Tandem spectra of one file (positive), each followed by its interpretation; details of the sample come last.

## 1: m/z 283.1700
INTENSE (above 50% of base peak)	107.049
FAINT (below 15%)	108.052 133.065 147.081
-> Ion formula C19H23O2+; adduct and structure open. Confidence 1.00. Eluted at 4.1 min.
Annotated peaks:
  107.049 C7H7O+ loss of C12H16O
  133.065 C9H9O+ loss of C10H14O
  147.081 C10H11O+ loss of C9H12O
Ranked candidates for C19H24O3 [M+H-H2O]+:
  Centrolobol, Oc1ccc(CCCCC(O)CCc2ccc(O)cc2)cc1, p=10%
  something else, p=90%

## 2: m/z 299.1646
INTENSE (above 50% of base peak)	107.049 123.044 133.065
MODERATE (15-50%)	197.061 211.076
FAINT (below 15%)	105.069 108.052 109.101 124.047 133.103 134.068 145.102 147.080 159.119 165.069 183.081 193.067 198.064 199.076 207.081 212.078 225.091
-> Best ion formula, uncertain: C19H23O3+. Confidence 0.52. Eluted at 4.1 min.
Annotated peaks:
  105.069 C8H9+ loss of C11H14O3
  107.049 C7H7O+ loss of C12H16O2
  109.101 C8H13+ loss of C11H10O3
  123.044 C7H7O2+ loss of C12H16O
  133.065 C9H9O+ loss of C10H14O2
  133.103 C10H13+ loss of C9H10O3
  145.102 C11H13+ loss of C8H10O3
  147.080 C10H11O+ loss of C9H12O2
  159.119 C12H15+ loss of C7H8O3
  165.069 C13H9+ loss of C6H14O3
  183.081 C13H11O+ loss of C6H12O2
  197.061 C13H9O2+ loss of C6H14O
  199.076 C13H11O2+ loss of C6H12O
  211.076 C14H11O2+ loss of C5H12O
  225.091 C15H13O2+ loss of C4H10O

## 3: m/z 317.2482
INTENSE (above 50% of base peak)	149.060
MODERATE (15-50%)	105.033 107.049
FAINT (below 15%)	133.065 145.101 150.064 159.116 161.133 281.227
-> Ion formula C21H33O2+; adduct and structure open. Confidence 0.97. Eluted at 4.2 min.
Annotated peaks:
  105.033 C7H5O+
  107.049 C7H7O+
  133.065 C9H9O+ loss of C12H24O
  145.101 C11H13+ loss of C10H20O2
  149.060 C9H9O2+ loss of C12H24
  159.116 C12H15+ loss of C9H18O2
  161.133 C12H17+ loss of C9H16O2
  281.227 C21H29+ loss of 2 H2O

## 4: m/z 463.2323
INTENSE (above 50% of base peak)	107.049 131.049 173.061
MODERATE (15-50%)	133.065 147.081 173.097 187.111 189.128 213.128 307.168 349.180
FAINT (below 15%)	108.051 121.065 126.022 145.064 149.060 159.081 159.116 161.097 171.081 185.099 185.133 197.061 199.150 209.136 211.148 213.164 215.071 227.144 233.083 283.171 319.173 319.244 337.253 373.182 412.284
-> Tentative: 2-[1,7-bis(4-hydroxyphenyl)heptan-3-yloxy]-6-(hydroxymethyl)oxane-3,4,5-triol (C25H34O8, [M+H]+), OCC1OC(OC(CCCCc2ccc(O)cc2)CCc2ccc(O)cc2)C(O)C(O)C1O, or a close isomer. Eluted at 4.2 min.
Annotated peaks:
  107.049 C7H7O+
  121.065 C8H9O+
  131.049 C9H7O+
  133.065 C9H9O+
  145.064 C10H9O+
  147.081 C10H11O+
  149.060 C9H9O2+
  159.081 C11H11O+
  161.097 C11H13O+
  171.081 C12H11O+
  173.061 C11H9O2+
  173.097 C12H13O+
  187.111 C13H15O+
  189.128 C13H17O+
  197.061 C13H9O2+
  213.128 C15H17O+
  215.071 C13H11O3+
  233.083 C13H13O4+
  283.171 C19H23O2+ loss of C6H12O6
  319.173 C15H27O7+ loss of C10H8O
  349.180 C23H25O3+ loss of C2H10O5

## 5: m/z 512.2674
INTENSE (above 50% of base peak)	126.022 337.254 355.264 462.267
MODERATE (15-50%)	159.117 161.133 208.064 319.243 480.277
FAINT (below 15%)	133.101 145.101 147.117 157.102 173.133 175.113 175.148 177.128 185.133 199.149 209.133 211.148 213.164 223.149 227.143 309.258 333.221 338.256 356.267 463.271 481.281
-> Level 3: related to the [M+H-H2O]+ ion of taurohyocholic acid, CC(CCC(=O)NCCS(=O)(=O)O)C1CCC2C3C(O)C(O)C4CC(O)CCC4(C)C3CCC12C, with +O -H2 (+13.9793 Da). That gives C26H42NO7S+. Reads as CH2 oxidized to a carbonyl. Eluted at 4.2 min.
Annotated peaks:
  126.022 C2H8NO3S+
  133.101 C10H13+
  145.101 C11H13+
  147.117 C11H15+
  157.102 C12H13+
  159.117 C12H15+
  161.133 C12H17+
  173.133 C13H17+
  175.148 C13H19+
  177.128 C12H17O+
  185.133 C14H17+
  199.149 C15H19+
  208.064 C7H14NO4S+
  209.133 C16H17+
  211.148 C16H19+
  213.164 C16H21+
  227.143 C16H19O+

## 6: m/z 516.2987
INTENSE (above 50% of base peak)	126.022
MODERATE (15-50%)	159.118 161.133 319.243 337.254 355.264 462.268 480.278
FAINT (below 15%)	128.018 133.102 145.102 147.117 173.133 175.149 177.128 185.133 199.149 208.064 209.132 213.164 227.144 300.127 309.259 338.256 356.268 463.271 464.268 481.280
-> Ion C26H46NO7S+, likely [M+H]+ of C26H45NO7S; structure open. Confidence 0.99. Eluted at 4.2 min.
Annotated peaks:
  126.022 C2H8NO3S+
  133.102 C10H13+
  145.102 C11H13+
  147.117 C11H15+
  159.118 C12H15+
  161.133 C12H17+
  173.133 C13H17+
  175.149 C13H19+
  177.128 C12H17O+
  185.133 C14H17+
  199.149 C15H19+
  208.064 C7H14NO4S+
  209.132 C16H17+
  213.164 C16H21+
  300.127 C14H22NO4S+
  462.268 C26H40NO4S+ loss of 3 H2O
  464.268 C22H42NO7S+ loss of C4H4
  480.278 C26H42NO5S+ loss of 2 H2O
Ranked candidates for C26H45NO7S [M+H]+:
  taurohyocholic acid, CC(CCC(=O)NCCS(=O)(=O)O)C1CCC2C3C(O)C(O)C4CC(O)CCC4(C)C3CCC12C, p=30%
  CC(CCC(=O)NCCS(=O)(=O)O)C1CCC2C3(O)CCC4CC(O)CCC4(C)C3CC(O)C12C, p=5%
  CC(CCC(=O)NCCS(=O)(=O)O)C1CCC2C3CC(O)C4CC(O)CCC4(C)C3CC(O)C12C, p=3%
  something else, p=62%

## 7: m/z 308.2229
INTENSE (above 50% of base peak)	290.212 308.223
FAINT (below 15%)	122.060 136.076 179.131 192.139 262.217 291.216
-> Ion C18H30NO3+, likely [M+H]+ of C18H29NO3; structure open. Confidence 1.00. Eluted at 4.2 min.
Annotated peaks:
  122.060 C7H8NO+ loss of C11H22O2
  136.076 C8H10NO+ loss of C10H20O2
  192.139 C12H18NO+ loss of C6H12O2
  262.217 C17H28NO+ loss of CH2O2
  290.212 C18H28NO2+ loss of H2O
  308.223 precursor

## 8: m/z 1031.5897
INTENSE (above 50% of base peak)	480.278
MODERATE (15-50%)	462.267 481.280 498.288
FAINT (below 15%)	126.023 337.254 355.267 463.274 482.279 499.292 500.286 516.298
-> Ion formula C52H91N2O14S2+; adduct and structure open. Confidence 1.00. Eluted at 4.3 min.
Annotated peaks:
  126.023 C2H8NO3S+

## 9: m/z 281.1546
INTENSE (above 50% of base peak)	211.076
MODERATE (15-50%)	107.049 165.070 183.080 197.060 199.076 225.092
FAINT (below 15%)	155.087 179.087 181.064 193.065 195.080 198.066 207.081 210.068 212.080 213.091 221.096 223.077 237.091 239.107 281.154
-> Ion C19H21O2+, likely [M+H]+ of C19H20O2; structure open. Confidence 0.77. Eluted at 4.3 min.
Annotated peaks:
  107.049 C7H7O+ loss of C12H14O
  155.087 C12H11+ loss of C7H10O2
  165.070 C13H9+ loss of C6H12O2
  179.087 C14H11+ loss of C5H10O2
  181.064 C13H9O+ loss of C6H12O
  183.080 C13H11O+ loss of C6H10O
  193.065 C14H9O+ loss of C5H12O
  195.080 C14H11O+ loss of C5H10O
  197.060 C13H9O2+ loss of C6H12
  199.076 C13H11O2+ loss of C6H10
  207.081 C15H11O+ loss of C4H10O
  211.076 C14H11O2+ loss of C5H10
  213.091 C14H13O2+ loss of C5H8
  221.096 C16H13O+ loss of C3H8O
  223.077 C15H11O2+ loss of C4H10
  225.092 C15H13O2+ loss of C4H8
  237.091 C16H13O2+ loss of C3H8
  239.107 C16H15O2+ loss of C3H6
  281.154 precursor

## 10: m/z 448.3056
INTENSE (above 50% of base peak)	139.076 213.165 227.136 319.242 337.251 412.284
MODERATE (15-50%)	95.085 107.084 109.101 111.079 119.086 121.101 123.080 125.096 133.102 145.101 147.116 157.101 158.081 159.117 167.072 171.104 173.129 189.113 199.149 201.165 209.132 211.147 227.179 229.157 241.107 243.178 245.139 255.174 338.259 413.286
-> glycocholic acid, CC(CCC(=O)NCC(=O)O)C1CCC2C3C(O)CC4CC(O)CCC4(C)C3CC(O)C12C or a close isomer (C26H43NO6, [M+H-H2O]+). Confidence 0.98. Eluted at 4.3 min.
Annotated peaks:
  95.085 C7H11+
  107.084 C8H11+
  109.101 C8H13+
  111.079 C7H11O+
  119.086 C9H11+
  121.101 C9H13+
  123.080 C8H11O+
  125.096 C8H13O+
  133.102 C10H13+
  139.076 C8H11O2+
  145.101 C11H13+
  147.116 C11H15+
  157.101 C12H13+
  158.081 C7H12NO3+
  159.117 C12H15+
  167.072 C9H11O3+
  189.113 C9H17O4+
  199.149 C15H19+
  201.165 C15H21+
  209.132 C16H17+
  211.147 C16H19+
  213.165 C16H21+
  227.179 C17H23+
  229.157 C16H21O+
  241.107 C12H17O5+
  245.139 C12H21O5+
  255.174 C18H23O+ loss of C8H19NO4
  319.242 C24H31+ loss of C2H11NO5
  337.251 C24H33O+ loss of C2H9NO4
  412.284 C26H38NO3+ loss of 2 H2O
Ranked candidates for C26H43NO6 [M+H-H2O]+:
  glycocholic acid, CC(CCC(=O)NCC(=O)O)C1CCC2C3C(O)CC4CC(O)CCC4(C)C3CC(O)C12C, p=48%
  CC(CCC(=O)NCC(=O)O)C1CCC2C3(O)CCC4CC(O)CCC4(C)C3CC(O)C12C, p=8%
  something else, p=44%

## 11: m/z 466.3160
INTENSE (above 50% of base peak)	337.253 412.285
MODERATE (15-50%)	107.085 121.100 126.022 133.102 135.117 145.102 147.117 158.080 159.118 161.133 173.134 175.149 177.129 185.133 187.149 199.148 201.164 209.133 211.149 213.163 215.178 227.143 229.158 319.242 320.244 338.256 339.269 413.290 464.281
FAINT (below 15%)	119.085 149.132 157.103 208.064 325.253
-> C26H43NO6, [M+H]+: glycohyocholic acid or an isomer (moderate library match). CC(CCC(=O)NCC(=O)O)C1CCC2C3C(O)C(O)C4CC(O)CCC4(C)C3CCC12C Ambiguous: glycocholic acid (CC(CCC(=O)NCC(=O)O)C1CCC2C3C(O)CC4CC(O)CCC4(C)C3CC(O)C12C) fits too. Eluted at 4.4 min.
Annotated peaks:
  121.100 C9H13+
  133.102 C10H13+
  135.117 C10H15+
  145.102 C11H13+
  147.117 C11H15+
  149.132 C11H17+
  157.103 C12H13+
  158.080 C7H12NO3+
  159.118 C12H15+
  161.133 C12H17+
  173.134 C13H17+
  175.149 C13H19+
  177.129 C12H17O+
  185.133 C14H17+
  187.149 C14H19+
  199.148 C15H19+
  201.164 C15H21+
  209.133 C16H17+
  211.149 C16H19+
  213.163 C16H21+
  215.178 C16H23+
  227.143 C16H19O+
  229.158 C16H21O+
  319.242 C24H31+ loss of C2H13NO6
  337.253 C24H33O+ loss of C2H11NO5
  412.285 C26H38NO3+ loss of 3 H2O

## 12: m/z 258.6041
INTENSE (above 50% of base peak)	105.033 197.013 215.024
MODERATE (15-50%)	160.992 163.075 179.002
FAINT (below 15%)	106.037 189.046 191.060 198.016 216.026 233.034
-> Unknown. Eluted at 4.6 min.

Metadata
Organism: Homo sapiens
MS platform: maXis
Study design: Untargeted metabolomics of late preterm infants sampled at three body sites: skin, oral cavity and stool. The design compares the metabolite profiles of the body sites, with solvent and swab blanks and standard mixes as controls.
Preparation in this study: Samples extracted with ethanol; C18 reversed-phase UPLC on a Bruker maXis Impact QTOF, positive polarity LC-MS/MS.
Material: feces
Clinical group: healthy late preterm infant
Method: C18 RP-UPLC maXis Impact positive mode
Keywords: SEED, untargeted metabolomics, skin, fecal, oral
